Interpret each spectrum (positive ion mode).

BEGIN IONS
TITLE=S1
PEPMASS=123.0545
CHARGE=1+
123.0560 20 C6H7N2O+ precursor
96.0442 3 C5H6NO+ (HCN lost)
80.0499 100 C5H6N+ (HNCO lost)
78.0340 36 C5H4N+ (CH3NO lost)
53.0391 7 C4H5+ (C2H2N2O lost)
END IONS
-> Nicotinamide, C6H6N2O, [M+H]+, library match (level 2). SMILES N=C(O)c1cccnc1 Isomers are not excluded. Compound class: Pyridines and derivatives. Eluted at 0.9 min.

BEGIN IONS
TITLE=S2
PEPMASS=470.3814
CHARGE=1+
417.3398 22
399.3312 48
381.3166 100 C27H41O+ (H11NO4 lost)
363.3059 12 C20H43O5+
283.0468 6
255.2072 5 C19H27+
245.1955 6
227.1786 6 C17H23+
213.1653 4
127.1102 6 C8H15O+
END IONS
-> The ion is C27H52NO5+. Estimated probability 0.99. Eluted at 0.9 min.

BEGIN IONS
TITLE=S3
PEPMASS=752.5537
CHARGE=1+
752.5547 100 C43H79NO7P+ precursor
734.5539 6
611.5596 9
611.5350 37 C41H71O3+
466.3309 5 C23H49NO6P+
392.2905 20
390.2818 3
389.3031 14 C25H41O3+
364.2589 8
363.2960 3
362.2591 3
361.2937 5
361.2706 39 C23H37O3+
304.2931 2
304.2772 2
269.2184 4
242.2502 8
215.1723 1
184.0726 34
END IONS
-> The ion is C43H79NO7P+. Estimated probability 0.98. Eluted at 0.8 min.

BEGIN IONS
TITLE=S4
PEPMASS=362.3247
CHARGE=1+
362.3280 100 C20H44NO4+ precursor
344.3178 5 C20H42NO3+ (H2O lost)
300.2913 82 C18H38NO2+ (C2H6O2 lost)
256.2642 50 C16H34NO+
146.1167 4 C7H16NO2+
132.1002 3 C6H14NO2+
88.0746 3
70.0641 3
END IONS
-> The ion is C20H44NO4+. May be an in-source fragment. Estimated probability 1.00. Eluted at 0.8 min.

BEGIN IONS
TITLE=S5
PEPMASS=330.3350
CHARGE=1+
330.3383 100 C20H44NO2+ precursor
312.3260 12 C20H42NO+ (H2O lost)
302.3065 45 C18H40NO2+ (C2H4 lost)
284.2953 8 C18H38NO+ (C2H6O lost)
106.0853 6
102.0907 2
88.0746 5
70.0640 2
END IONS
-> Best ion formula, uncertain: C20H44NO2+. Estimated probability 0.85. Eluted at 0.8 min.

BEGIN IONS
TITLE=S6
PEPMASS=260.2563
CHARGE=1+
260.2587 100 C15H34NO2+ precursor
256.2636 1
242.2467 20 C15H32NO+ (H2O lost)
216.2327 2 C13H30NO+ (C2H4O lost)
198.2173 1
106.0845 14
102.0899 8
88.0745 27
85.0990 1
71.0848 2 C5H11+
70.0637 11
57.0683 6 C4H9+
44.0486 1
43.0535 2 C3H7+
END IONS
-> The ion is C15H34NO2+. Likely class: Fatty Acyls. Estimated probability 1.00. Eluted at 0.8 min.

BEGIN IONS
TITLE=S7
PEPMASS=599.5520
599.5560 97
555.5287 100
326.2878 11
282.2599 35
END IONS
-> Unassigned. Eluted at 0.8 min.

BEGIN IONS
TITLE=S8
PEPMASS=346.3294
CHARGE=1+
346.3329 94 C20H44NO3+ precursor
330.3385 21
328.3227 8 C20H42NO2+ (H2O lost)
298.3154 3
284.2958 100 C18H38NO+ (C2H6O2 lost)
102.0908 5 C5H12NO+
88.0742 8 C4H10NO+
END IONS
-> The ion is C20H44NO3+. Likely class: Organonitrogen compounds. Estimated probability 1.00. Eluted at 0.8 min.

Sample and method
Preparation in this study: UPLC-QTOF-MS of vinegar, positive mode.
Study design: Metabolites in vinegar were profiled by UPLC-QTOF-MS.
Run type: pooled QC
Method: positive mode UPLC-QTOF
Project: Analysis of metabolites in vinegar using UPLC-Qtof-MS
